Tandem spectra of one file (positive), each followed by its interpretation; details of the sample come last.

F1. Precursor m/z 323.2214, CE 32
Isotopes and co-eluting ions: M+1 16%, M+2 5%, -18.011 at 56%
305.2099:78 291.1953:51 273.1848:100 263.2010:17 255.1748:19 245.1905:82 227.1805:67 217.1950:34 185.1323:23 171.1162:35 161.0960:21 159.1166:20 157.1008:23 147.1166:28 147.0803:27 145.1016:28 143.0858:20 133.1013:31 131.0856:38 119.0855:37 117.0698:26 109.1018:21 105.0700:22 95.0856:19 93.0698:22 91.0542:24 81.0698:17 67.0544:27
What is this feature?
The ion is C19H31O4+. Confidence 1.00. Elutes at 675 s.
Fragment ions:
  67.0544 = C5H7+
  81.0698 = C6H9+
  91.0542 = C7H7+
  93.0698 = C7H9+
  95.0856 = C7H11+
  105.0700 = C8H9+
  109.1018 = C8H13+
  117.0698 = C9H9+
  119.0855 = C9H11+
  131.0856 = C10H11+ (C9H20O4 lost)
  133.1013 = C10H13+ (C9H18O4 lost)
  143.0858 = C11H11+ (C8H20O4 lost)
  145.1016 = C11H13+ (C8H18O4 lost)
  147.0803 = C10H11O+ (C9H20O3 lost)
  147.1166 = C11H15+ (C8H16O4 lost)
  157.1008 = C12H13+ (C7H18O4 lost)
  159.1166 = C12H15+ (C7H16O4 lost)
  161.0960 = C11H13O+ (C8H18O3 lost)
  171.1162 = C13H15+ (C6H16O4 lost)
  217.1950 = C16H25+ (C3H6O4 lost)
  227.1805 = C17H23+ (C2H8O4 lost)
  245.1905 = C17H25O+ (C2H6O3 lost)
  255.1748 = C18H23O+ (CH8O3 lost)
  263.2010 = C17H27O2+ (C2H4O2 lost)
  273.1848 = C18H25O2+ (CH6O2 lost)
  291.1953 = C18H27O3+ (CH4O lost)

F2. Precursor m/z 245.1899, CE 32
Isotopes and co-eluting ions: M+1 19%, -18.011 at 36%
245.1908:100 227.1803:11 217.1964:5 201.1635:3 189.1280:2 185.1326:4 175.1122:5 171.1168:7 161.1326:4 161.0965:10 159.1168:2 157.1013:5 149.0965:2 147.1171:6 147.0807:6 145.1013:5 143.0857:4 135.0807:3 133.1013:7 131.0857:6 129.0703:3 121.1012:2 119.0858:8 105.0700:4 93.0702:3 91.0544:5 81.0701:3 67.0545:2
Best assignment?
The ion is C17H25O+. Confidence 1.00. Elutes at 675 s.
Fragment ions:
  67.0545 = C5H7+ (C12H18O lost)
  81.0701 = C6H9+ (C11H16O lost)
  91.0544 = C7H7+ (C10H18O lost)
  93.0702 = C7H9+ (C10H16O lost)
  105.0700 = C8H9+ (C9H16O lost)
  119.0858 = C9H11+ (C8H14O lost)
  121.1012 = C9H13+ (C8H12O lost)
  129.0703 = C10H9+ (C7H16O lost)
  131.0857 = C10H11+ (C7H14O lost)
  133.1013 = C10H13+ (C7H12O lost)
  135.0807 = C9H11O+ (C8H14 lost)
  143.0857 = C11H11+ (C6H14O lost)
  145.1013 = C11H13+ (C6H12O lost)
  147.0807 = C10H11O+ (C7H14 lost)
  147.1171 = C11H15+ (C6H10O lost)
  149.0965 = C10H13O+ (C7H12 lost)
  157.1013 = C12H13+ (C5H12O lost)
  159.1168 = C12H15+ (C5H10O lost)
  161.0965 = C11H13O+ (C6H12 lost)
  161.1326 = C12H17+ (C5H8O lost)
  171.1168 = C13H15+ (C4H10O lost)
  175.1122 = C12H15O+ (C5H10 lost)
  185.1326 = C14H17+ (C3H8O lost)
  189.1280 = C13H17O+ (C4H8 lost)
  201.1635 = C15H21+ (C2H4O lost)
  227.1803 = C17H23+ (H2O lost)
  245.1908 = C17H25O+ (precursor)

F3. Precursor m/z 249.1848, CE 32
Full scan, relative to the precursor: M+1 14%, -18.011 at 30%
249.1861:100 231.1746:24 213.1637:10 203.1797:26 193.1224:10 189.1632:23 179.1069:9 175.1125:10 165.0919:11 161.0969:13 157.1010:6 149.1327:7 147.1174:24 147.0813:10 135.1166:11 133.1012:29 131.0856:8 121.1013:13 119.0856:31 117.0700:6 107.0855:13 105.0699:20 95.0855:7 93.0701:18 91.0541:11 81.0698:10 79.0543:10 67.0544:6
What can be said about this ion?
The ion is C16H25O2+. Confidence 1.00. Elutes at 677 s.
Fragment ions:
  67.0544 = C5H7+ (C11H18O2 lost)
  79.0543 = C6H7+ (C10H18O2 lost)
  81.0698 = C6H9+ (C10H16O2 lost)
  91.0541 = C7H7+ (C9H18O2 lost)
  93.0701 = C7H9+ (C9H16O2 lost)
  95.0855 = C7H11+ (C9H14O2 lost)
  105.0699 = C8H9+ (C8H16O2 lost)
  107.0855 = C8H11+ (C8H14O2 lost)
  117.0700 = C9H9+ (C7H16O2 lost)
  119.0856 = C9H11+ (C7H14O2 lost)
  121.1013 = C9H13+ (C7H12O2 lost)
  131.0856 = C10H11+ (C6H14O2 lost)
  133.1012 = C10H13+ (C6H12O2 lost)
  135.1166 = C10H15+ (C6H10O2 lost)
  147.0813 = C10H11O+ (C6H14O lost)
  147.1174 = C11H15+ (C5H10O2 lost)
  149.1327 = C11H17+ (C5H8O2 lost)
  161.0969 = C11H13O+ (C5H12O lost)
  165.0919 = C10H13O2+ (C6H12 lost)
  175.1125 = C12H15O+ (C4H10O lost)
  179.1069 = C11H15O2+ (C5H10 lost)
  189.1632 = C14H21+ (C2H4O2 lost)
  193.1224 = C12H17O2+ (C4H8 lost)
  203.1797 = C15H23+ (CH2O2 lost)
  213.1637 = C16H21+ (2 H2O lost)
  231.1746 = C16H23O+ (H2O lost)
  249.1861 = C16H25O2+ (precursor)

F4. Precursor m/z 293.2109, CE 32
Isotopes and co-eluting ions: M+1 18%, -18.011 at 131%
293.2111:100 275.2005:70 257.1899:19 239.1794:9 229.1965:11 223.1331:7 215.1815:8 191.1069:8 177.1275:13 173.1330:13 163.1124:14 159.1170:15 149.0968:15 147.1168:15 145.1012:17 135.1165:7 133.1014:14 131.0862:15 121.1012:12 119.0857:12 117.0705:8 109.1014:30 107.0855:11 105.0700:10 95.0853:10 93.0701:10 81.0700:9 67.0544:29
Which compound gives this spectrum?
The ion is C18H29O3+. Confidence 1.00. Elutes at 678 s.
Fragment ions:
  67.0544 = C5H7+
  81.0700 = C6H9+
  93.0701 = C7H9+
  95.0853 = C7H11+ (C11H18O3 lost)
  105.0700 = C8H9+ (C10H20O3 lost)
  107.0855 = C8H11+ (C10H18O3 lost)
  109.1014 = C8H13+ (C10H16O3 lost)
  117.0705 = C9H9+ (C9H20O3 lost)
  119.0857 = C9H11+ (C9H18O3 lost)
  121.1012 = C9H13+ (C9H16O3 lost)
  131.0862 = C10H11+ (C8H18O3 lost)
  133.1014 = C10H13+ (C8H16O3 lost)
  135.1165 = C10H15+ (C8H14O3 lost)
  145.1012 = C11H13+ (C7H16O3 lost)
  147.1168 = C11H15+ (C7H14O3 lost)
  149.0968 = C10H13O+ (C8H16O2 lost)
  159.1170 = C12H15+ (C6H14O3 lost)
  163.1124 = C11H15O+ (C7H14O2 lost)
  173.1330 = C13H17+ (C5H12O3 lost)
  177.1275 = C12H17O+ (C6H12O2 lost)
  191.1069 = C12H15O2+ (C6H14O lost)
  223.1331 = C13H19O3+ (C5H10 lost)
  239.1794 = C18H23+ (3 H2O lost)
  257.1899 = C18H25O+ (2 H2O lost)
  275.2005 = C18H27O2+ (H2O lost)
  293.2111 = C18H29O3+ (precursor)

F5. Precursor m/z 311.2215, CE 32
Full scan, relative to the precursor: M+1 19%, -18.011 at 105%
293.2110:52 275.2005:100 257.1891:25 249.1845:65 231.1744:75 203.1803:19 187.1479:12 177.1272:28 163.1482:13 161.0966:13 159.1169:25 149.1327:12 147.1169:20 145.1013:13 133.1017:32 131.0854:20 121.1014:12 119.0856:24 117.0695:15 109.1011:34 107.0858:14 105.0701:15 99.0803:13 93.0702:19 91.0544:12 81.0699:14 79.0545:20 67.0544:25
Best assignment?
The ion is C18H31O4+. Confidence 0.99. Elutes at 678 s.
Fragment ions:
  67.0544 = C5H7+
  79.0545 = C6H7+
  81.0699 = C6H9+
  91.0544 = C7H7+
  93.0702 = C7H9+
  99.0803 = C6H11O+
  105.0701 = C8H9+
  107.0858 = C8H11+
  109.1011 = C8H13+
  117.0695 = C9H9+ (C9H22O4 lost)
  119.0856 = C9H11+ (C9H20O4 lost)
  121.1014 = C9H13+ (C9H18O4 lost)
  131.0854 = C10H11+ (C8H20O4 lost)
  133.1017 = C10H13+ (C8H18O4 lost)
  145.1013 = C11H13+ (C7H18O4 lost)
  147.1169 = C11H15+ (C7H16O4 lost)
  149.1327 = C11H17+ (C7H14O4 lost)
  159.1169 = C12H15+ (C6H16O4 lost)
  161.0966 = C11H13O+ (C7H18O3 lost)
  163.1482 = C12H19+ (C6H12O4 lost)
  177.1272 = C12H17O+ (C6H14O3 lost)
  203.1803 = C15H23+ (C3H8O4 lost)
  231.1744 = C16H23O+ (C2H8O3 lost)
  249.1845 = C16H25O2+ (C2H6O2 lost)
  275.2005 = C18H27O2+ (2 H2O lost)
  293.2110 = C18H29O3+ (H2O lost)

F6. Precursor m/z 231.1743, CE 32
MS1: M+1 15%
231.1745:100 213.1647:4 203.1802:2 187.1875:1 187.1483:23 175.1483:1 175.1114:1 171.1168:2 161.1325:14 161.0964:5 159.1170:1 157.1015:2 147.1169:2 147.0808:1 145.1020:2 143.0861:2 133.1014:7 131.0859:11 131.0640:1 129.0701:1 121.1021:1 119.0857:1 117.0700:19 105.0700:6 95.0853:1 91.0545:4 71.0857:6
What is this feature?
The ion is C16H23O+. Confidence 1.00. Elutes at 678 s.
Fragment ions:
  71.0857 = C5H11+ (C11H12O lost)
  91.0545 = C7H7+ (C9H16O lost)
  105.0700 = C8H9+ (C8H14O lost)
  117.0700 = C9H9+ (C7H14O lost)
  119.0857 = C9H11+ (C7H12O lost)
  129.0701 = C10H9+ (C6H14O lost)
  131.0859 = C10H11+ (C6H12O lost)
  133.1014 = C10H13+ (C6H10O lost)
  143.0861 = C11H11+ (C5H12O lost)
  145.1020 = C11H13+ (C5H10O lost)
  147.0808 = C10H11O+ (C6H12 lost)
  147.1169 = C11H15+ (C5H8O lost)
  157.1015 = C12H13+ (C4H10O lost)
  159.1170 = C12H15+ (C4H8O lost)
  161.0964 = C11H13O+ (C5H10 lost)
  161.1325 = C12H17+ (C4H6O lost)
  171.1168 = C13H15+ (C3H8O lost)
  175.1114 = C12H15O+ (C4H8 lost)
  175.1483 = C13H19+ (C3H4O lost)
  187.1483 = C14H19+ (C2H4O lost)
  203.1802 = C15H23+ (CO lost)
  213.1647 = C16H21+ (H2O lost)
  231.1745 = C16H23O+ (precursor)

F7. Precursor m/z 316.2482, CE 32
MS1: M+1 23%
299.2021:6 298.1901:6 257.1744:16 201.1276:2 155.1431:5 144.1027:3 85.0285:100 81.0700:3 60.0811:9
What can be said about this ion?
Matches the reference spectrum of CAR 10:0: C17H33NO4, ion [M+H]+. Class: acylcarnitine. Elutes at 678 s.
Fragment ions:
  60.0811 = C3H10N+
  81.0700 = C6H9+
  85.0285 = C4H5O2+
  144.1027 = C7H14NO2+ (C10H20O2 lost)
  155.1431 = C10H19O+ (C7H15NO3 lost)
  257.1744 = C14H25O4+ (C3H9N lost)

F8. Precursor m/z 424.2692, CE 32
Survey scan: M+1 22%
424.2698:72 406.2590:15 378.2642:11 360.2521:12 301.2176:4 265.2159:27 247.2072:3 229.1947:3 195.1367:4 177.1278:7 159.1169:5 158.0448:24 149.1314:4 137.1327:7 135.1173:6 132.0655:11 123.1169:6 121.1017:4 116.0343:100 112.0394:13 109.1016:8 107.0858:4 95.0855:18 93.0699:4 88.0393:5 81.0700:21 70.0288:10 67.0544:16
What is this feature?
The ion is C23H38NO6+. Confidence 0.93. Elutes at 681 s.
Fragment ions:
  67.0544 = C5H7+
  70.0288 = C3H4NO+
  81.0700 = C6H9+
  88.0393 = C3H6NO2+
  93.0699 = C7H9+
  95.0855 = C7H11+
  109.1016 = C8H13+
  112.0394 = C5H6NO2+
  116.0343 = C4H6NO3+
  123.1169 = C9H15+
  132.0655 = C5H10NO3+
  135.1173 = C10H15+
  137.1327 = C10H17+
  158.0448 = C6H8NO4+
  159.1169 = C12H15+
  177.1278 = C12H17O+
  265.2159 = C17H29O2+ (C6H9NO4 lost)
  378.2642 = C22H36NO4+ (CH2O2 lost)
  406.2590 = C23H36NO5+ (H2O lost)
  424.2698 = C23H38NO6+ (precursor)

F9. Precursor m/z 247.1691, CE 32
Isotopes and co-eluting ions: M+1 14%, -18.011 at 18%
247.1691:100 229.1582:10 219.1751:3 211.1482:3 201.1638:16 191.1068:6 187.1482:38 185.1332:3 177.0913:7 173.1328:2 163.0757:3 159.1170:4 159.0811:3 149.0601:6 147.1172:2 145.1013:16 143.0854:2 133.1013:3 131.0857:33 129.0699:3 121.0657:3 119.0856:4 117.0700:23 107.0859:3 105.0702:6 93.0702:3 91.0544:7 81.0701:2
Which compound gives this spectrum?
The ion is C16H23O2+. Confidence 1.00. Elutes at 682 s.
Fragment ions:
  81.0701 = C6H9+ (C10H14O2 lost)
  91.0544 = C7H7+ (C9H16O2 lost)
  93.0702 = C7H9+ (C9H14O2 lost)
  105.0702 = C8H9+ (C8H14O2 lost)
  107.0859 = C8H11+ (C8H12O2 lost)
  117.0700 = C9H9+ (C7H14O2 lost)
  119.0856 = C9H11+ (C7H12O2 lost)
  121.0657 = C8H9O+ (C8H14O lost)
  129.0699 = C10H9+ (C6H14O2 lost)
  131.0857 = C10H11+ (C6H12O2 lost)
  133.1013 = C10H13+ (C6H10O2 lost)
  143.0854 = C11H11+ (C5H12O2 lost)
  145.1013 = C11H13+ (C5H10O2 lost)
  147.1172 = C11H15+ (C5H8O2 lost)
  149.0601 = C9H9O2+ (C7H14 lost)
  159.0811 = C11H11O+ (C5H12O lost)
  159.1170 = C12H15+ (C4H8O2 lost)
  163.0757 = C10H11O2+ (C6H12 lost)
  173.1328 = C13H17+ (C3H6O2 lost)
  177.0913 = C11H13O2+ (C5H10 lost)
  185.1332 = C14H17+ (C2H6O2 lost)
  187.1482 = C14H19+ (C2H4O2 lost)
  191.1068 = C12H15O2+ (C4H8 lost)
  201.1638 = C15H21+ (CH2O2 lost)
  211.1482 = C16H19+ (2 H2O lost)
  219.1751 = C15H23O+ (CO lost)
  229.1582 = C16H21O+ (H2O lost)
  247.1691 = C16H23O2+ (precursor)

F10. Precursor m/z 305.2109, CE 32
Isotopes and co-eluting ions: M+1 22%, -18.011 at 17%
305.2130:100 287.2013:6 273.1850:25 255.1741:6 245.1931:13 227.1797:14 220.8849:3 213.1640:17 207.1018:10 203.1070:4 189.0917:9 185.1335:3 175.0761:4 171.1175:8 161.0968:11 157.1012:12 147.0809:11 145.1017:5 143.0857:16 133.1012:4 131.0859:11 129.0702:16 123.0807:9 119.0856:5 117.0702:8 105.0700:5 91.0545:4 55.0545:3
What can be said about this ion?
The ion is C19H29O3+. Confidence 1.00. Elutes at 682 s.
Fragment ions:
  55.0545 = C4H7+
  91.0545 = C7H7+
  105.0700 = C8H9+
  117.0702 = C9H9+ (C10H20O3 lost)
  119.0856 = C9H11+ (C10H18O3 lost)
  123.0807 = C8H11O+ (C11H18O2 lost)
  129.0702 = C10H9+ (C9H20O3 lost)
  131.0859 = C10H11+ (C9H18O3 lost)
  133.1012 = C10H13+ (C9H16O3 lost)
  143.0857 = C11H11+ (C8H18O3 lost)
  145.1017 = C11H13+ (C8H16O3 lost)
  147.0809 = C10H11O+ (C9H18O2 lost)
  157.1012 = C12H13+ (C7H16O3 lost)
  161.0968 = C11H13O+ (C8H16O2 lost)
  171.1175 = C13H15+ (C6H14O3 lost)
  175.0761 = C11H11O2+ (C8H18O lost)
  185.1335 = C14H17+ (C5H12O3 lost)
  189.0917 = C12H13O2+ (C7H16O lost)
  203.1070 = C13H15O2+ (C6H14O lost)
  207.1018 = C12H15O3+ (C7H14 lost)
  213.1640 = C16H21+ (C3H8O3 lost)
  227.1797 = C17H23+ (C2H6O3 lost)
  255.1741 = C18H23O+ (CH6O2 lost)
  273.1850 = C18H25O2+ (CH4O lost)
  287.2013 = C19H27O2+ (H2O lost)
  305.2130 = C19H29O3+ (precursor)

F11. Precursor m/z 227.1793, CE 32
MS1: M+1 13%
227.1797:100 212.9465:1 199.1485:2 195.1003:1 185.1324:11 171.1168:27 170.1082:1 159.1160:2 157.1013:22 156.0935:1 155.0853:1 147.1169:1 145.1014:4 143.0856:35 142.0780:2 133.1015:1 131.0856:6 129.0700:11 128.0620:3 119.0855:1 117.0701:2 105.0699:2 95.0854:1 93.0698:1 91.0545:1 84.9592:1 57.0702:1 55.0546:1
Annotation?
The ion is C17H23+. Confidence 1.00. Elutes at 682 s.
Fragment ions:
  105.0699 = C8H9+ (C9H14 lost)
  117.0701 = C9H9+ (C8H14 lost)
  129.0700 = C10H9+ (C7H14 lost)
  131.0856 = C10H11+ (C7H12 lost)
  143.0856 = C11H11+ (C6H12 lost)
  145.1014 = C11H13+ (C6H10 lost)
  157.1013 = C12H13+ (C5H10 lost)
  159.1160 = C12H15+ (C5H8 lost)
  171.1168 = C13H15+ (C4H8 lost)
  185.1324 = C14H17+ (C3H6 lost)
  199.1485 = C15H19+ (C2H4 lost)
  227.1797 = C17H23+ (precursor)

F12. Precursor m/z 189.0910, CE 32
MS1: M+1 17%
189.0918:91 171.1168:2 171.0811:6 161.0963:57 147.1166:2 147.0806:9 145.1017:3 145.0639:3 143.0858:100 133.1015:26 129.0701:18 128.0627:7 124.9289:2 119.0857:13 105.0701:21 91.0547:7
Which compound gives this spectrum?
The ion is C12H13O2+. Confidence 1.00. Elutes at 683 s.
Fragment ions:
  91.0547 = C7H7+ (C5H6O2 lost)
  105.0701 = C8H9+ (C4H4O2 lost)
  119.0857 = C9H11+ (C3H2O2 lost)
  129.0701 = C10H9+ (C2H4O2 lost)
  133.1015 = C10H13+ (C2O2 lost)
  143.0858 = C11H11+ (CH2O2 lost)
  147.0806 = C10H11O+ (C2H2O lost)
  161.0963 = C11H13O+ (CO lost)
  171.0811 = C12H11O+ (H2O lost)
  189.0918 = C12H13O2+ (precursor)

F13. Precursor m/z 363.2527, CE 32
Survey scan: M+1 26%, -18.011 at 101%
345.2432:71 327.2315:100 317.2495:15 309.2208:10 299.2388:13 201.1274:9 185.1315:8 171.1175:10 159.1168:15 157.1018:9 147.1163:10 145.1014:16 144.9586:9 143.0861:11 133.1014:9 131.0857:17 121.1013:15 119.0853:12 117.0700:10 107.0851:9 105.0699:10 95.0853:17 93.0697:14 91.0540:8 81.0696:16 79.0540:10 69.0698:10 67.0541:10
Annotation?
The ion is C22H35O4+. Confidence 1.00. Elutes at 685 s.
Fragment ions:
  67.0541 = C5H7+
  69.0698 = C5H9+
  79.0540 = C6H7+
  81.0696 = C6H9+
  91.0540 = C7H7+
  93.0697 = C7H9+
  95.0853 = C7H11+
  105.0699 = C8H9+
  107.0851 = C8H11+
  117.0700 = C9H9+
  119.0853 = C9H11+
  121.1013 = C9H13+
  131.0857 = C10H11+
  133.1014 = C10H13+
  143.0861 = C11H11+
  145.1014 = C11H13+
  147.1163 = C11H15+
  157.1018 = C12H13+
  159.1168 = C12H15+
  171.1175 = C13H15+ (C9H20O4 lost)
  201.1274 = C14H17O+ (C8H18O3 lost)
  309.2208 = C22H29O+ (3 H2O lost)
  327.2315 = C22H31O2+ (2 H2O lost)
  345.2432 = C22H33O3+ (H2O lost)

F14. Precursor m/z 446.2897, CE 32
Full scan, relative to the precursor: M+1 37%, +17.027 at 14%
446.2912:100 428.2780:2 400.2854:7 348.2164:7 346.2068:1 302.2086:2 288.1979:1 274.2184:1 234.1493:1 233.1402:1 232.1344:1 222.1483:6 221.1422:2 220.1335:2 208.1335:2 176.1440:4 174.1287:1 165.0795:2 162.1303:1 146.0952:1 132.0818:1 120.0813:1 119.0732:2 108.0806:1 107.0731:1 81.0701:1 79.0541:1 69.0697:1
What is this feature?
The ion is C26H40NO5+. Confidence 0.96. Elutes at 687 s.
Fragment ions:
  69.0697 = C5H9+
  79.0541 = C6H7+
  81.0701 = C6H9+
  107.0731 = C7H9N+•
  108.0806 = C7H10N+
  119.0732 = C8H9N+•
  120.0813 = C8H10N+
  132.0818 = C9H10N+
  165.0795 = C9H11NO2+•
  174.1287 = C12H16N+
  176.1440 = C12H18N+
  208.1335 = C12H18NO2+
  220.1335 = C13H18NO2+
  221.1422 = C13H19NO2+•
  222.1483 = C13H20NO2+
  234.1493 = C14H20NO2+
  348.2164 = C20H30NO4+ (C6H10O lost)
  400.2854 = C25H38NO3+ (CH2O2 lost)
  446.2912 = C26H40NO5+ (precursor)

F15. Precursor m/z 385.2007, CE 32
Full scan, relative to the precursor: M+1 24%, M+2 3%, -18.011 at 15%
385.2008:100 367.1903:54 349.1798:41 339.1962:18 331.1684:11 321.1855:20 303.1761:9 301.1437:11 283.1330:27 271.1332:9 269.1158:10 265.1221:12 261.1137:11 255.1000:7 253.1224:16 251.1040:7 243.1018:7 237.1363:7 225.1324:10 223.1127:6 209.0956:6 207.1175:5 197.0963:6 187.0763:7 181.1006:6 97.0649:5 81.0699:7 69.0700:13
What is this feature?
The ion is C23H29O5+. Confidence 0.96. Elutes at 688 s.
Fragment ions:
  69.0700 = C5H9+
  81.0699 = C6H9+
  97.0649 = C6H9O+
  181.1006 = C14H13+
  187.0763 = C12H11O2+ (C11H18O3 lost)
  197.0963 = C14H13O+ (C9H16O4 lost)
  207.1175 = C16H15+ (C7H14O5 lost)
  209.0956 = C15H13O+ (C8H16O4 lost)
  223.1127 = C16H15O+ (C7H14O4 lost)
  243.1018 = C15H15O3+ (C8H14O2 lost)
  253.1224 = C17H17O2+ (C6H12O3 lost)
  265.1221 = C18H17O2+ (C5H12O3 lost)
  271.1332 = C17H19O3+ (C6H10O2 lost)
  283.1330 = C18H19O3+ (C5H10O2 lost)
  301.1437 = C18H21O4+ (C5H8O lost)
  321.1855 = C22H25O2+ (CH2O2 + H2O lost)
  331.1684 = C23H23O2+ (3 H2O lost)
  339.1962 = C22H27O3+ (CH2O2 lost)
  349.1798 = C23H25O3+ (2 H2O lost)
  367.1903 = C23H27O4+ (H2O lost)
  385.2008 = C23H29O5+ (precursor)

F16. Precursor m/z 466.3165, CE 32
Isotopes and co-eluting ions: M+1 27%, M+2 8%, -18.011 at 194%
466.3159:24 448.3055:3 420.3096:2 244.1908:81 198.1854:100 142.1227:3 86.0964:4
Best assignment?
Ion formula probably C26H44NO6+. Confidence 0.53. Elutes at 688 s.
Fragment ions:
  86.0964 = C5H12N+
  198.1854 = C12H24NO+
  244.1908 = C13H26NO3+
  466.3159 = C26H44NO6+ (precursor)

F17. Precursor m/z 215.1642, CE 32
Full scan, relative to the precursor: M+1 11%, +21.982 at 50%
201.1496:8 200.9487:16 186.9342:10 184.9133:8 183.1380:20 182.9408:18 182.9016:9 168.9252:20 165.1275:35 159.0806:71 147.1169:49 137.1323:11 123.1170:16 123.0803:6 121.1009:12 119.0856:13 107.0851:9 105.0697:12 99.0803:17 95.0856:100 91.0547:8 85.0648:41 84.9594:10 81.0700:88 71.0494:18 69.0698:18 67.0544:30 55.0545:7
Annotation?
C12H23O3+; most likely C12H22O3 as [M+H]+. No structure assigned. Confidence 0.96. Elutes at 689 s.
Fragment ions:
  55.0545 = C4H7+ (C8H16O3 lost)
  67.0544 = C5H7+ (C7H16O3 lost)
  69.0698 = C5H9+ (C7H14O3 lost)
  71.0494 = C4H7O+ (C8H16O2 lost)
  81.0700 = C6H9+ (C6H14O3 lost)
  85.0648 = C5H9O+ (C7H14O2 lost)
  91.0547 = C7H7+ (C5H16O3 lost)
  95.0856 = C7H11+ (C5H12O3 lost)
  99.0803 = C6H11O+ (C6H12O2 lost)
  105.0697 = C8H9+ (C4H14O3 lost)
  107.0851 = C8H11+ (C4H12O3 lost)
  119.0856 = C9H11+ (C3H12O3 lost)
  121.1009 = C9H13+ (C3H10O3 lost)
  123.1170 = C9H15+ (C3H8O3 lost)
  137.1323 = C10H17+ (C2H6O3 lost)
  147.1169 = C11H15+ (CH8O3 lost)
  165.1275 = C11H17O+ (CH6O2 lost)
  183.1380 = C11H19O2+ (CH4O lost)
  201.1496 = C11H21O3+ (CH2 lost)

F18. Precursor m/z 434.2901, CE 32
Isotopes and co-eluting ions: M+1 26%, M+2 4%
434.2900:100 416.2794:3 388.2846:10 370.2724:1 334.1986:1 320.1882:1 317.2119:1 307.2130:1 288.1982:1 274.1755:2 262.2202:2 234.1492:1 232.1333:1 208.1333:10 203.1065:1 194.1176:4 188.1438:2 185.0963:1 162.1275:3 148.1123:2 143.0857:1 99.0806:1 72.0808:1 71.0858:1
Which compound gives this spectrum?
The ion is C25H40NO5+. Confidence 0.98. Elutes at 690 s.
Fragment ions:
  71.0858 = C5H11+
  72.0808 = C4H10N+
  99.0806 = C6H11O+
  143.0857 = C11H11+
  148.1123 = C10H14N+
  162.1275 = C11H16N+
  185.0963 = C13H13O+
  188.1438 = C13H18N+
  194.1176 = C11H16NO2+
  203.1065 = C13H15O2+
  208.1333 = C12H18NO2+
  232.1333 = C14H18NO2+
  234.1492 = C14H20NO2+
  317.2119 = C20H29O3+ (C5H11NO2 lost)
  388.2846 = C24H38NO3+ (CH2O2 lost)
  416.2794 = C25H38NO4+ (H2O lost)
  434.2900 = C25H40NO5+ (precursor)

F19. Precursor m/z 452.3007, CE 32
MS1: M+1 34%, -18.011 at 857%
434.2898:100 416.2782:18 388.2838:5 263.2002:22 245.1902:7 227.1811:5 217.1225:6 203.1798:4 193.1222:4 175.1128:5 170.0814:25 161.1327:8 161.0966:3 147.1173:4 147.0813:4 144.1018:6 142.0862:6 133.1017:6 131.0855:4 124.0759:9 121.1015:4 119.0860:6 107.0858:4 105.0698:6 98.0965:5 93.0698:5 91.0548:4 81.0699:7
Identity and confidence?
The ion is C25H42NO6+. Confidence 0.99. Elutes at 694 s.
Fragment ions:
  81.0699 = C6H9+
  93.0698 = C7H9+
  98.0965 = C6H12N+
  105.0698 = C8H9+
  119.0860 = C9H11+
  124.0759 = C7H10NO+
  131.0855 = C10H11+
  133.1017 = C10H13+
  142.0862 = C7H12NO2+
  144.1018 = C7H14NO2+
  161.1327 = C12H17+
  170.0814 = C8H12NO3+
  175.1128 = C12H15O+
  217.1225 = C14H17O2+
  245.1902 = C17H25O+
  263.2002 = C17H27O2+ (C8H15NO4 lost)
  388.2838 = C24H38NO3+ (CH2O2 + H2O lost)
  434.2898 = C25H40NO5+ (H2O lost)

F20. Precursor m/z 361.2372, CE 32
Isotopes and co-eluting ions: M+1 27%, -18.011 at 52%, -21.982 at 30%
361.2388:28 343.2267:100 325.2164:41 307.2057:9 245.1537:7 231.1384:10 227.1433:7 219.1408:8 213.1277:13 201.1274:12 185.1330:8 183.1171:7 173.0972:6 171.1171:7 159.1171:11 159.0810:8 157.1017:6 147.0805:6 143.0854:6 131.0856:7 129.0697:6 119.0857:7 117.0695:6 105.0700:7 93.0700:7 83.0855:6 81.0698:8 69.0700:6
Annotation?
The ion is C22H33O4+. Confidence 1.00. Elutes at 694 s.
Fragment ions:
  69.0700 = C5H9+
  81.0698 = C6H9+
  83.0855 = C6H11+
  93.0700 = C7H9+
  105.0700 = C8H9+
  117.0695 = C9H9+
  119.0857 = C9H11+
  129.0697 = C10H9+
  131.0856 = C10H11+
  143.0854 = C11H11+
  147.0805 = C10H11O+
  157.1017 = C12H13+
  159.0810 = C11H11O+
  159.1171 = C12H15+
  171.1171 = C13H15+ (C9H18O4 lost)
  173.0972 = C12H13O+ (C10H20O3 lost)
  183.1171 = C14H15+ (C8H18O4 lost)
  185.1330 = C14H17+ (C8H16O4 lost)
  201.1274 = C14H17O+ (C8H16O3 lost)
  213.1277 = C15H17O+ (C7H16O3 lost)
  227.1433 = C16H19O+ (C6H14O3 lost)
  231.1384 = C15H19O2+ (C7H14O2 lost)
  245.1537 = C16H21O2+ (C6H12O2 lost)
  307.2057 = C22H27O+ (3 H2O lost)
  325.2164 = C22H29O2+ (2 H2O lost)
  343.2267 = C22H31O3+ (H2O lost)
  361.2388 = C22H33O4+ (precursor)

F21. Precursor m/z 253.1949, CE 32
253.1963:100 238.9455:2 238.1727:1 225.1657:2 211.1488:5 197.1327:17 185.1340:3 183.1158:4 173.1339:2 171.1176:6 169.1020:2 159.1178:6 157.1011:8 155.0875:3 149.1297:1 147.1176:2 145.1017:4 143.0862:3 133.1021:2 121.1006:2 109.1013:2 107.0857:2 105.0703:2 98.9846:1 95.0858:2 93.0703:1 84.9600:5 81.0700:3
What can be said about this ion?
The ion is C19H25+. Confidence 1.00. Elutes at 698 s.
Fragment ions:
  81.0700 = C6H9+ (C13H16 lost)
  93.0703 = C7H9+ (C12H16 lost)
  95.0858 = C7H11+ (C12H14 lost)
  105.0703 = C8H9+ (C11H16 lost)
  107.0857 = C8H11+ (C11H14 lost)
  109.1013 = C8H13+ (C11H12 lost)
  121.1006 = C9H13+ (C10H12 lost)
  133.1021 = C10H13+ (C9H12 lost)
  143.0862 = C11H11+ (C8H14 lost)
  145.1017 = C11H13+ (C8H12 lost)
  147.1176 = C11H15+ (C8H10 lost)
  157.1011 = C12H13+ (C7H12 lost)
  159.1178 = C12H15+ (C7H10 lost)
  169.1020 = C13H13+ (C6H12 lost)
  171.1176 = C13H15+ (C6H10 lost)
  197.1327 = C15H17+ (C4H8 lost)
  211.1488 = C16H19+ (C3H6 lost)
  253.1963 = C19H25+ (precursor)

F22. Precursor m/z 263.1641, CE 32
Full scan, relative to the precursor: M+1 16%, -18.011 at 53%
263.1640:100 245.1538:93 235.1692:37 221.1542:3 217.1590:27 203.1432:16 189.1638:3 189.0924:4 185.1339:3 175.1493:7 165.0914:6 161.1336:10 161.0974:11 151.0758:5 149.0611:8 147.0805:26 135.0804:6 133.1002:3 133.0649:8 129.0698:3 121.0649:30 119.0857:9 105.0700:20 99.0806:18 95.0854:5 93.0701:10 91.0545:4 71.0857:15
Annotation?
The ion is C16H23O3+. Confidence 1.00. Elutes at 699 s.
Fragment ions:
  71.0857 = C5H11+ (C11H12O3 lost)
  91.0545 = C7H7+ (C9H16O3 lost)
  93.0701 = C7H9+ (C9H14O3 lost)
  95.0854 = C7H11+ (C9H12O3 lost)
  99.0806 = C6H11O+ (C10H12O2 lost)
  105.0700 = C8H9+ (C8H14O3 lost)
  119.0857 = C9H11+ (C7H12O3 lost)
  121.0649 = C8H9O+ (C8H14O2 lost)
  133.0649 = C9H9O+ (C7H14O2 lost)
  135.0804 = C9H11O+ (C7H12O2 lost)
  147.0805 = C10H11O+ (C6H12O2 lost)
  151.0758 = C9H11O2+ (C7H12O lost)
  161.1336 = C12H17+ (C4H6O3 lost)
  165.0914 = C10H13O2+ (C6H10O lost)
  203.1432 = C14H19O+ (C2H4O2 lost)
  217.1590 = C15H21O+ (CH2O2 lost)
  235.1692 = C15H23O2+ (CO lost)
  245.1538 = C16H21O2+ (H2O lost)
  263.1640 = C16H23O3+ (precursor)

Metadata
Organism: Homo sapiens
Mass spectrometer: Thermo Q Exactive HF-X Orbitrap
Preparation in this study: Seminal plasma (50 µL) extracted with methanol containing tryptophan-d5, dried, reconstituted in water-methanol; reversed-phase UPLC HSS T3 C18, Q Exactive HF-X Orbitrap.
Sample metadata: clinical group: normal semen quality; birth outcome: Live birth; material: seminal plasma; chromatography: Reversed phase; Acquity UPLC HSS T3 C18 (100 x 2.1mm, 1.8um)
Title: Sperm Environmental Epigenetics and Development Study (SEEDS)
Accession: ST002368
